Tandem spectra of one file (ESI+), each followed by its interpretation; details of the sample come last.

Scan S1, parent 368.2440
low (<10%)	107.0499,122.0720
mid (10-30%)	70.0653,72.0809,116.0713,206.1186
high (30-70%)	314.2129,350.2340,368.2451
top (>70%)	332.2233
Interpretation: Composition C20H34NO5+; not identified further. (p = 0.99). RT 657 s.
Annotated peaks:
368.2451 C20H34NO5+ (precursor)
350.2340 C20H32NO4+ loss of H2O
332.2233 C20H30NO3+ loss of 2 H2O
314.2129 C20H28NO2+ loss of 3 H2O
206.1186 C12H16NO2+
116.0713 C5H10NO2+
107.0499 C7H7O+
72.0809 C4H10N+
70.0653 C4H8N+

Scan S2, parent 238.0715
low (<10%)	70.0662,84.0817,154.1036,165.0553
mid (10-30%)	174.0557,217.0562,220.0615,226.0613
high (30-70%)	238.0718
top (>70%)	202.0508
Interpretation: Composition C11H12NO5+; not identified further. (p = 0.94). RT 648 s.
Annotated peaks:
238.0718 C11H12NO5+ (precursor)
220.0615 C11H10NO4+ loss of H2O
202.0508 C11H8NO3+ loss of 2 H2O
174.0557 C10H8NO2+ loss of CH2O2 + H2O
165.0553 C9H9O3+ loss of C2H3NO2
70.0662 C4H8N+

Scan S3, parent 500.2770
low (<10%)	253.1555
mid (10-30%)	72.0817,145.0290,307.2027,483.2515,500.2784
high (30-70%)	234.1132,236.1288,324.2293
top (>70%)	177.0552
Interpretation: Composition C27H38N3O6+; not identified further. (p = 1.00). RT 647 s.
Annotated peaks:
500.2784 C27H38N3O6+ (precursor)
483.2515 C27H35N2O6+ loss of NH3
324.2293 C17H30N3O3+
307.2027 C17H27N2O3+
253.1555 C13H21N2O3+
236.1288 C13H18NO3+
234.1132 C13H16NO3+
177.0552 C10H9O3+
145.0290 C9H5O2+
72.0817 C4H10N+

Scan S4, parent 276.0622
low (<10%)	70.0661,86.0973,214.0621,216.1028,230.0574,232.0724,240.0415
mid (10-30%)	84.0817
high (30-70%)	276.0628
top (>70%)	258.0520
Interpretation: C12H10N3O5+; most likely C12H9N3O5 as [M+H]+. No structure assigned. (p = 0.92). RT 628 s.
Annotated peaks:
276.0628 C12H10N3O5+ (precursor)
258.0520 C12H8N3O4+ loss of H2O
232.0724 C11H10N3O3+ loss of CO2
230.0574 C11H8N3O3+ loss of CH2O2
214.0621 C11H8N3O2+ loss of CH2O3

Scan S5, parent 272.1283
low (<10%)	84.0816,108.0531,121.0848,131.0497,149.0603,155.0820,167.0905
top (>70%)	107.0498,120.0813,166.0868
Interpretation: [M+H]+ of C16H17NO3; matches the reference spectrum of O=C(O)C(Cc1ccccc1)NCc1ccccc1O. RT 640 s.
Annotated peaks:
166.0868 C9H12NO2+ from *NC(Cc1ccccc1)C(=O)O
149.0603 C9H9O2+ from *C(Cc1ccccc1)C(=O)O
131.0497 C9H7O+
120.0813 C8H10N+ phenylalanine immonium
107.0498 C7H7O+ from *Cc1ccccc1O

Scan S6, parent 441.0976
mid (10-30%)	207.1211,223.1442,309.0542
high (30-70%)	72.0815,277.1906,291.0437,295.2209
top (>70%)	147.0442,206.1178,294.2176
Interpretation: Unknown. RT 631 s.

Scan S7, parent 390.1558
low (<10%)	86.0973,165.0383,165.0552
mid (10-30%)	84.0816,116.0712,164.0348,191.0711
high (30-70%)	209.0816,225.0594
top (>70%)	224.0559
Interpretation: C20H24NO7+; most likely C20H23NO7 as [M+H]+. No structure assigned. (p = 0.94). RT 621 s.
Annotated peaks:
224.0559 C10H10NO5+
209.0816 C11H13O4+
191.0711 C11H11O3+
165.0552 C9H9O3+
164.0348 C8H6NO3+
116.0712 C5H10NO2+
86.0973 C5H12N+
84.0816 C5H10N+

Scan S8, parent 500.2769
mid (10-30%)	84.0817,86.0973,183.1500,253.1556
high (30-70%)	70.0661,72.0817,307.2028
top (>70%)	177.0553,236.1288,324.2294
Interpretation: C27H38N3O6+; most likely C27H37N3O6 as [M+H]+. No structure assigned. (p = 0.97). RT 620 s.
Annotated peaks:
324.2294 C17H30N3O3+
307.2028 C17H27N2O3+
253.1556 C13H21N2O3+
236.1288 C13H18NO3+
183.1500 C10H19N2O+
177.0553 C10H9O3+
86.0973 C5H12N+
84.0817 C5H10N+
72.0817 C4H10N+
70.0661 C4H8N+

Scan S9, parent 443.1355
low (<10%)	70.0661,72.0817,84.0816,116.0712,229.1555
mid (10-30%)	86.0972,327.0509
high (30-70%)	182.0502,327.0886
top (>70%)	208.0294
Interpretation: C16H23N6O7S+; most likely C16H22N6O7S as [M+H]+. No structure assigned. (p = 0.94). RT 661 s.
Annotated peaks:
327.0886 C11H15N6O4S+
116.0712 C5H10NO2+
86.0972 C5H12N+
84.0816 C5H10N+
72.0817 C4H10N+
70.0661 C4H8N+
Candidates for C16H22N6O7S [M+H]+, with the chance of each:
CSc1nc(NC(=O)NC(C(=O)O)C(C)O)c2ncn(C3CC(O)C(CO)O3)c2n1 (in silico) 0.22
not listed 0.78

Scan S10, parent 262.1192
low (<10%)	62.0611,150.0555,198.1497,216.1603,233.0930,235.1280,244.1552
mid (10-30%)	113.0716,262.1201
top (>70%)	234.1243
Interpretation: C13H16N3O3+; most likely C13H15N3O3 as [M+H]+. No structure assigned. (p = 0.96). RT 649 s.
Annotated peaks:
262.1201 C13H16N3O3+ (precursor)
234.1243 C12H16N3O2+ loss of CO
233.0930 C12H13N2O3+ loss of CH3N
113.0716 C5H9N2O+
62.0611 C2H8NO+

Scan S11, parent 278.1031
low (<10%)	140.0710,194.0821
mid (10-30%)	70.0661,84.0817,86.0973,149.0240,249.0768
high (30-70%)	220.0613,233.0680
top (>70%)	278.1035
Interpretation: Composition C14H16NO5+; not identified further. (p = 0.97). RT 634 s.
Annotated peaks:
278.1035 C14H16NO5+ (precursor)
249.0768 C13H13O5+ loss of CH3N
220.0613 C11H10NO4+ loss of C3H6O
194.0821 C10H12NO3+ loss of C4H4O2
149.0240 C8H5O3+
140.0710 C7H10NO2+
84.0817 C5H10N+
70.0661 C4H8N+

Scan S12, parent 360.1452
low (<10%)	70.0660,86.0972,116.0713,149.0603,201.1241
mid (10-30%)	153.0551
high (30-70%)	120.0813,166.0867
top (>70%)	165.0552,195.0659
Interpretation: C19H22NO6+; most likely C19H21NO6 as [M+H]+. No structure assigned. (p = 0.85). RT 649 s.
Annotated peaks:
195.0659 C10H11O4+
166.0867 C9H12NO2+
165.0552 C9H9O3+
153.0551 C8H9O3+
149.0603 C9H9O2+
120.0813 C8H10N+
86.0972 C5H12N+

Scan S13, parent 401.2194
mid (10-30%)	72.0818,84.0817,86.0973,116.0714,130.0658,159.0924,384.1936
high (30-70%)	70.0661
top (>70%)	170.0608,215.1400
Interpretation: C21H29N4O4+; most likely C21H28N4O4 as [M+H]+. No structure assigned. (p = 1.00). RT 644 s.
Annotated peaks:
384.1936 C21H26N3O4+ loss of NH3
215.1400 C10H19N2O3+
170.0608 C11H8NO+
159.0924 C10H11N2+
130.0658 C9H8N+
116.0714 C5H10NO2+
86.0973 C5H12N+
84.0817 C5H10N+
72.0818 C4H10N+
70.0661 C4H8N+
Candidates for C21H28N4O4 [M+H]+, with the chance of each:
CC(C)C(NC(=O)C1CCCN1C(=O)C(N)Cc1c[nH]c2ccccc12)C(=O)O 0.43
CC(C)C(NC(=O)C(N)Cc1c[nH]c2ccccc12)C(=O)N1CCCC1C(=O)O 0.03
not listed 0.54

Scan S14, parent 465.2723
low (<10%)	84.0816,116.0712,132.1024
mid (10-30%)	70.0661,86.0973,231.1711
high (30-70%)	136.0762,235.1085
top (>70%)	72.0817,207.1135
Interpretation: Composition C23H37N4O6+; not identified further. (p = 0.99). RT 627 s.
Annotated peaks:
235.1085 C12H15N2O3+
231.1711 C11H23N2O3+
207.1135 C11H15N2O2+
136.0762 C8H10NO+
132.1024 C6H14NO2+
116.0712 C5H10NO2+
86.0973 C5H12N+
84.0816 C5H10N+
72.0817 C4H10N+
70.0661 C4H8N+

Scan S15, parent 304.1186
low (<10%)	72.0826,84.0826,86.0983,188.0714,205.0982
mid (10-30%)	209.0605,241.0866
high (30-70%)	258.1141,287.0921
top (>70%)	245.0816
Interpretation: Composition C16H18NO5+; not identified further. (p = 0.99). RT 659 s.
Annotated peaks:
287.0921 C16H15O5+ loss of NH3
258.1141 C15H16NO3+ loss of CH2O2
245.0816 C14H13O4+ loss of C2H5NO
241.0866 C15H13O3+ loss of CH5NO2
209.0605 C14H9O2+ loss of C2H9NO3
188.0714 C11H10NO2+

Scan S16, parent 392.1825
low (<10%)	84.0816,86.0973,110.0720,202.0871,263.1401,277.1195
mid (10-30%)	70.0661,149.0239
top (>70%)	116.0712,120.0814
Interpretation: C19H26N3O6+; most likely C19H25N3O6 as [M+H]+. No structure assigned. Likely class: Carboxylic acids and derivatives. (p = 0.97). RT 649 s.
Annotated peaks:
277.1195 C14H17N2O4+
263.1401 C14H19N2O3+
202.0871 C12H12NO2+
149.0239 C8H5O3+
120.0814 C8H10N+
116.0712 C5H10NO2+
86.0973 C5H12N+
84.0816 C5H10N+
70.0661 C4H8N+
Candidates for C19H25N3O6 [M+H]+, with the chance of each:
NC(CCC(=O)NC(Cc1ccccc1)C(=O)N1CCCC1C(=O)O)C(=O)O (in silico) 0.20
not listed 0.80

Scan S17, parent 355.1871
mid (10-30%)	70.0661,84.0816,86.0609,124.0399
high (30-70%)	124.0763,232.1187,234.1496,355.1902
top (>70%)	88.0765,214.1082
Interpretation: Tentative composition C17H27N2O6+. Another ion of the same compound would help confirm this. (p = 0.81). RT 654 s.
Annotated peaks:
355.1902 C17H27N2O6+ (precursor)
234.1496 C14H20NO2+
232.1187 C10H18NO5+
214.1082 C10H16NO4+
124.0763 C7H10NO+
124.0399 C6H6NO2+
88.0765 C4H10NO+
86.0609 C4H8NO+
84.0816 C5H10N+
70.0661 C4H8N+

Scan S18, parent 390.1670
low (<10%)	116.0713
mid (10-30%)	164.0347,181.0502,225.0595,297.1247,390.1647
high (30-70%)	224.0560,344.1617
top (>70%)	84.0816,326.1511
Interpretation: Composition C19H24N3O6+; not identified further. (p = 0.94). RT 626 s.
Annotated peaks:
390.1647 C19H24N3O6+ (precursor)
344.1617 C18H22N3O4+ loss of CH2O2
326.1511 C18H20N3O3+ loss of CH2O2 + H2O
297.1247 C17H17N2O3+ loss of C2H7NO3
224.0560 C10H10NO5+
181.0502 C9H9O4+
164.0347 C8H6NO3+
116.0713 C5H10NO2+
84.0816 C5H10N+

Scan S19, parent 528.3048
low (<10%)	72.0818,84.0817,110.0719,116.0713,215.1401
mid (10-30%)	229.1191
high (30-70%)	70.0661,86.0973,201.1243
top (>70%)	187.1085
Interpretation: Composition C24H42N5O8+; not identified further. (p = 0.94). RT 634 s.
Annotated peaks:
229.1191 C10H17N2O4+
215.1401 C10H19N2O3+
201.1243 C9H17N2O3+
187.1085 C8H15N2O3+
116.0713 C5H10NO2+
110.0719 C5H8N3+
86.0973 C5H12N+
84.0817 C5H10N+
72.0818 C4H10N+
70.0661 C4H8N+

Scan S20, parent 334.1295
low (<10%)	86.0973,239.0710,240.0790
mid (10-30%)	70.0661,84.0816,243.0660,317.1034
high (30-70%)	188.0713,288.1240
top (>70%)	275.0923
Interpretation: Composition C17H20NO6+; not identified further. (p = 1.00). RT 658 s.
Annotated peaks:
317.1034 C17H17O6+ loss of NH3
288.1240 C16H18NO4+ loss of CH2O2
275.0923 C15H15O5+ loss of C2H5NO
243.0660 C14H11O4+ loss of C3H9NO2
239.0710 C15H11O3+ loss of C2H9NO3
188.0713 C11H10NO2+
86.0973 C5H12N+
84.0816 C5H10N+
70.0661 C4H8N+

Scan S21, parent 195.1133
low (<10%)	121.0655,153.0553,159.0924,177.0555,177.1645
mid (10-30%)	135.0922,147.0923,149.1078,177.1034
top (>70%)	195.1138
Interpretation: Composition C10H15N2O2+; not identified further. (p = 0.99). RT 642 s.
Annotated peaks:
195.1138 C10H15N2O2+ (precursor)
177.1034 C10H13N2O+ loss of H2O
159.0924 C10H11N2+ loss of 2 H2O
149.1078 C9H13N2+ loss of CH2O2
147.0923 C9H11N2+ loss of CH4O2
135.0922 C8H11N2+ loss of C2H4O2
121.0655 C8H9O+ loss of C2H6N2O

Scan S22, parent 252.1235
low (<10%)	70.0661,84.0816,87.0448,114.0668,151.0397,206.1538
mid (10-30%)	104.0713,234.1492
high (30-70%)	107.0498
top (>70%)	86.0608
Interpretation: C13H18NO4+; most likely C13H17NO4 as [M+H]+. No structure assigned. Likely class: Carboxylic acids and derivatives. (p = 0.95). RT 660 s.
Annotated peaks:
107.0498 C7H7O+
104.0713 C4H10NO2+
87.0448 C4H7O2+
86.0608 C4H8NO+
84.0816 C5H10N+
Candidates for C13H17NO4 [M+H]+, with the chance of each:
O=C(O)CCCNC(=O)CCc1ccc(O)cc1 (in silico) 0.21
not listed 0.79

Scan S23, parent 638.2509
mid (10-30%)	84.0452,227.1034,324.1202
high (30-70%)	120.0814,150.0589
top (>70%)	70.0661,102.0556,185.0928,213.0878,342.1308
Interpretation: C28H40N5O10S+; most likely C28H39N5O10S as [M+H]+. No structure assigned. (p = 0.99). RT 656 s.
Annotated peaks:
324.1202 C14H18N3O6+
227.1034 C10H15N2O4+
213.0878 C9H13N2O4+
185.0928 C8H13N2O3+
150.0589 C5H12NO2S+
120.0814 C8H10N+
102.0556 C4H8NO2+
84.0452 C4H6NO+
70.0661 C4H8N+
Candidates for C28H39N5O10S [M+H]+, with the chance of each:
CSCCC(NC(=O)C(Cc1ccccc1)NC(=O)C(CCC(=O)O)NC(=O)C1CCCN1C(=O)C(N)CC(=O)O)C(=O)O (in silico) 0.19
not listed 0.81

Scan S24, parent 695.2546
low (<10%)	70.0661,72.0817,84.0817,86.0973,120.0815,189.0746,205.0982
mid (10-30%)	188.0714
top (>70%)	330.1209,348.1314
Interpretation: No confident match or formula. RT 639 s.

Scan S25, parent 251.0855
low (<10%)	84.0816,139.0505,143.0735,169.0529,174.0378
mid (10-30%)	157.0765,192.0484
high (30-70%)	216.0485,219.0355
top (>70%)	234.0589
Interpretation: C12H15N2O2S+; most likely C12H14N2O2S as [M+H]+. No structure assigned. (p = 0.98). RT 621 s.
Annotated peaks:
234.0589 C12H12NO2S+ loss of NH3
219.0355 C11H9NO2S+•
216.0485 C12H10NOS+ loss of H2O + NH3
192.0484 C10H10NOS+ loss of C2H5NO
174.0378 C10H8NS+ loss of C2H7NO2
157.0765 C10H9N2+ loss of C2H6O2S
139.0505 C6H7N2O2+
84.0816 C5H10N+
Candidates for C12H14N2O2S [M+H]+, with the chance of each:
CSc1[nH]c2ccccc2c1CC(N)C(=O)O (in silico) 0.18
not listed 0.82

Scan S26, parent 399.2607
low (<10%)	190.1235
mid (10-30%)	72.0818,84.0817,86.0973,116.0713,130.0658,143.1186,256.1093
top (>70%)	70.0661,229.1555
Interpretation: C19H35N4O5+; most likely C19H34N4O5 as [M+H]+. No structure assigned. Likely class: Polypeptides. (p = 0.94). RT 641 s.
Annotated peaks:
229.1555 C11H21N2O3+
190.1235 C12H16NO+
143.1186 C7H15N2O+
130.0658 C9H8N+
116.0713 C5H10NO2+
86.0973 C5H12N+
84.0817 C5H10N+
72.0818 C4H10N+
70.0661 C4H8N+
Candidates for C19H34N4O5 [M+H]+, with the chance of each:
CCC(C)C(NC(=O)CN)C(=O)NC(C(=O)N1CCCC1C(=O)O)C(C)CC (in silico) 0.07
CCC(C)C(NC(=O)CN)C(=O)NC(CC(C)C)C(=O)N1CCCC1C(=O)O (in silico) 0.06
not listed 0.87

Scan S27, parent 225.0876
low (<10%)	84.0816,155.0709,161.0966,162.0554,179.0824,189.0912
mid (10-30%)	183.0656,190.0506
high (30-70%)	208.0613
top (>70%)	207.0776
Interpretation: Composition C10H13N2O4+; not identified further. (p = 1.00). RT 627 s.
Annotated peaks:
208.0613 C10H10NO4+ loss of NH3
207.0776 C10H11N2O3+ loss of H2O
190.0506 C10H8NO3+ loss of H2O + NH3
183.0656 C9H11O4+ loss of CH2N2
179.0824 C9H11N2O2+ loss of CH2O2
162.0554 C9H8NO2+ loss of CH5NO2
155.0709 C8H11O3+ loss of C2H2N2O
84.0816 C5H10N+

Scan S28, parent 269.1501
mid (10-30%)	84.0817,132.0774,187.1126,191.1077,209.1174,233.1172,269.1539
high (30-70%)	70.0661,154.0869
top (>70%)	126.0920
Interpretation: C13H21N2O4+; most likely C13H20N2O4 as [M+H]+. No structure assigned. (p = 0.97). RT 650 s.
Annotated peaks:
269.1539 C13H21N2O4+ (precursor)
209.1174 C12H17O3+ loss of CH4N2O
191.1077 C12H15O2+ loss of CH6N2O2
154.0869 C8H12NO2+
126.0920 C7H12NO+
84.0817 C5H10N+
70.0661 C4H8N+
Candidates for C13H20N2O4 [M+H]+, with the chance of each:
CCC(=O)N1CCCC1C(=O)N1CCCC1C(=O)O (in silico) 0.18
not listed 0.82

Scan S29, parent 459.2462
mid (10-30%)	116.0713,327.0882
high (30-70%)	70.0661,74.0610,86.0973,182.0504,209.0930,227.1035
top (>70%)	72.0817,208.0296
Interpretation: C20H35N4O8+; most likely C20H34N4O8 as [M+H]+. No structure assigned. (p = 0.96). RT 642 s.
Annotated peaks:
227.1035 C10H15N2O4+
209.0930 C10H13N2O3+
116.0713 C5H10NO2+
86.0973 C5H12N+
74.0610 C3H8NO+
72.0817 C4H10N+
70.0661 C4H8N+
Candidates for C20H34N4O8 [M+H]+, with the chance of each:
CC(=O)NC(C(=O)NC(C(=O)NC(C(=O)N1CCCC1C(=O)O)C(C)C)C(C)O)C(C)O (in silico) 0.18
not listed 0.82

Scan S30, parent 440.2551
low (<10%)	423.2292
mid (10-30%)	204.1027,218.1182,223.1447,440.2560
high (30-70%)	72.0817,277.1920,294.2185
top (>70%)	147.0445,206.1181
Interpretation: Composition C25H34N3O4+; not identified further. Likely class: Cinnamic acids and derivatives. (p = 1.00). RT 639 s.
Annotated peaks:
440.2560 C25H34N3O4+ (precursor)
423.2292 C25H31N2O4+ loss of NH3
294.2185 C16H28N3O2+
277.1920 C16H25N2O2+
223.1447 C12H19N2O2+
218.1182 C13H16NO2+
206.1181 C12H16NO2+
204.1027 C12H14NO2+
147.0445 C9H7O2+
72.0817 C4H10N+

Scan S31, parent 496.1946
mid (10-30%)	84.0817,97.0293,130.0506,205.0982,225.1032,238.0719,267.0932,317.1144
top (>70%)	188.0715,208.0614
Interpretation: C22H30N3O10+; most likely C22H29N3O10 as [M+H]+. No structure assigned. Likely class: Carboxylic acids and derivatives. (p = 0.97). RT 646 s.
Annotated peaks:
317.1144 C16H17N2O5+
267.0932 C19H11N2+
238.0719 C11H12NO5+
225.1032 C14H13N2O+
208.0614 C10H10NO4+
205.0982 C11H13N2O2+
188.0715 C11H10NO2+
130.0506 C5H8NO3+
97.0293 C5H5O2+
84.0817 C5H10N+
Candidates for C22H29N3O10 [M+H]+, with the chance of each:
O=C(CCC(NCC(=O)C(O)C(O)C(O)CO)C(=O)O)NC(Cc1c[nH]c2ccccc12)C(=O)O (in silico) 0.09
O=C(CCC(NCC1(O)OC(CO)C(O)C1O)C(=O)O)NC(Cc1c[nH]c2ccccc12)C(=O)O (in silico) 0.04
not listed 0.87

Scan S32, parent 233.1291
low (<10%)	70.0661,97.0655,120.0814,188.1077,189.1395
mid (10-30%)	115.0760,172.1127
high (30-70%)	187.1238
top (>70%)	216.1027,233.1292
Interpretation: Composition C13H17N2O2+; not identified further. (p = 0.99). RT 649 s.
Annotated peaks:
233.1292 C13H17N2O2+ (precursor)
216.1027 C13H14NO2+ loss of NH3
189.1395 C12H17N2+ loss of CO2
188.1077 C12H14NO+ loss of CH3NO
187.1238 C12H15N2+ loss of CH2O2
172.1127 C12H14N+ loss of CH3NO2
120.0814 C8H10N+
115.0760 C6H11O2+
97.0655 C6H9O+
70.0661 C4H8N+

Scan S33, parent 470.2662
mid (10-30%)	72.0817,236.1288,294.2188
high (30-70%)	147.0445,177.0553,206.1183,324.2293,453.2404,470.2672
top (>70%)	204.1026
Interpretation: Composition C26H36N3O5+; not identified further. (p = 0.97). RT 644 s.
Annotated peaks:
470.2672 C26H36N3O5+ (precursor)
453.2404 C26H33N2O5+ loss of NH3
324.2293 C17H30N3O3+
294.2188 C16H28N3O2+
236.1288 C13H18NO3+
206.1183 C12H16NO2+
204.1026 C12H14NO2+
177.0553 C10H9O3+
147.0445 C9H7O2+
72.0817 C4H10N+

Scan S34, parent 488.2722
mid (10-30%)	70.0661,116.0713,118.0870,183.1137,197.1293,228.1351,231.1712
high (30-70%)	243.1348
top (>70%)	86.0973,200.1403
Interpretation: C21H38N5O8+; most likely C21H37N5O8 as [M+H]+. No structure assigned. (p = 0.92). RT 622 s.
Annotated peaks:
243.1348 C11H19N2O4+
231.1712 C11H23N2O3+
228.1351 C10H18N3O3+
200.1403 C9H18N3O2+
197.1293 C10H17N2O2+
183.1137 C9H15N2O2+
118.0870 C5H12NO2+
116.0713 C5H10NO2+
86.0973 C5H12N+
70.0661 C4H8N+

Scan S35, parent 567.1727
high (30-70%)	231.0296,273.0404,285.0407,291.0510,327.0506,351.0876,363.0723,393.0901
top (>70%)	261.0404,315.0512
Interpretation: C26H31O14+; most likely C26H30O14 as [M+H]+. No structure assigned. Likely class: Flavonoids. (p = 0.98). RT 633 s.
Annotated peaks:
363.0723 C17H15O9+
327.0506 C17H11O7+
315.0512 C16H11O7+
291.0510 C14H11O7+
285.0407 C15H9O6+
273.0404 C14H9O6+
261.0404 C13H9O6+
231.0296 C12H7O5+
Candidates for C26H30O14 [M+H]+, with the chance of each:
O=C1CC(c2ccc(O)cc2)Oc2c1c(O)c(C1OC(CO)C(O)C(O)C1O)c(O)c2C1OCC(O)C(O)C1O 0.20
O=C1CC(c2ccc(O)cc2)Oc2c1c(O)c(C1OCC(O)C(O)C1O)c(O)c2C1OC(CO)C(O)C(O)C1O 0.11
not listed 0.69

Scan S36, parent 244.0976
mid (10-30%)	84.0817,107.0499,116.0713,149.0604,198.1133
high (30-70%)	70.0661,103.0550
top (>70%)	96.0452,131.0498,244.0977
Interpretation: Composition C14H14NO3+; not identified further. (p = 0.99). RT 646 s.
Annotated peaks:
244.0977 C14H14NO3+ (precursor)
149.0604 C9H9O2+ loss of C5H5NO
131.0498 C9H7O+
107.0499 C7H7O+
103.0550 C8H7+
96.0452 C5H6NO+
70.0661 C4H8N+

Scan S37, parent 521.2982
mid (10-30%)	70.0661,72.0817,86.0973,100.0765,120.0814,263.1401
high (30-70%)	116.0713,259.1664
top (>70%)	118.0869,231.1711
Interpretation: Composition C26H41N4O7+; not identified further. (p = 0.99). RT 642 s.
Annotated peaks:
263.1401 C14H19N2O3+
259.1664 C12H23N2O4+
231.1711 C11H23N2O3+
120.0814 C8H10N+
118.0869 C5H12NO2+
116.0713 C5H10NO2+
100.0765 C5H10NO+
86.0973 C5H12N+
72.0817 C4H10N+
70.0661 C4H8N+

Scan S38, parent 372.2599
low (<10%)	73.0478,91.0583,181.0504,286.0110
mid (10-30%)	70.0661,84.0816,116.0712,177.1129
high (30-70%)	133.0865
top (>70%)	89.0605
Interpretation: C16H38NO8+; most likely C16H34O8 as [M+NH4]+. No structure assigned. Likely class: Organooxygen compounds. (p = 0.92). RT 623 s.
Annotated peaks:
177.1129 C8H17O4+
133.0865 C6H13O3+
89.0605 C4H9O2+
Candidates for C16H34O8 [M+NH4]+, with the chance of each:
CCOCCOCCOCCOCCOCCOCCOCCO 0.18
CC(C)(C)OOCCOCCOCCOCCOCCOCCO (in silico) 0.09
not listed 0.73

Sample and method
Species: Mus musculus
MS platform: Q-Exactive
Study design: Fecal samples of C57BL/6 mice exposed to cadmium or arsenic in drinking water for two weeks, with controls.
Material: feces
Time: 2 weeks exposure
Method: nanoLC Q-Exactive positive DDA
Medium: drinking water
Strain: C57BL/6
Study: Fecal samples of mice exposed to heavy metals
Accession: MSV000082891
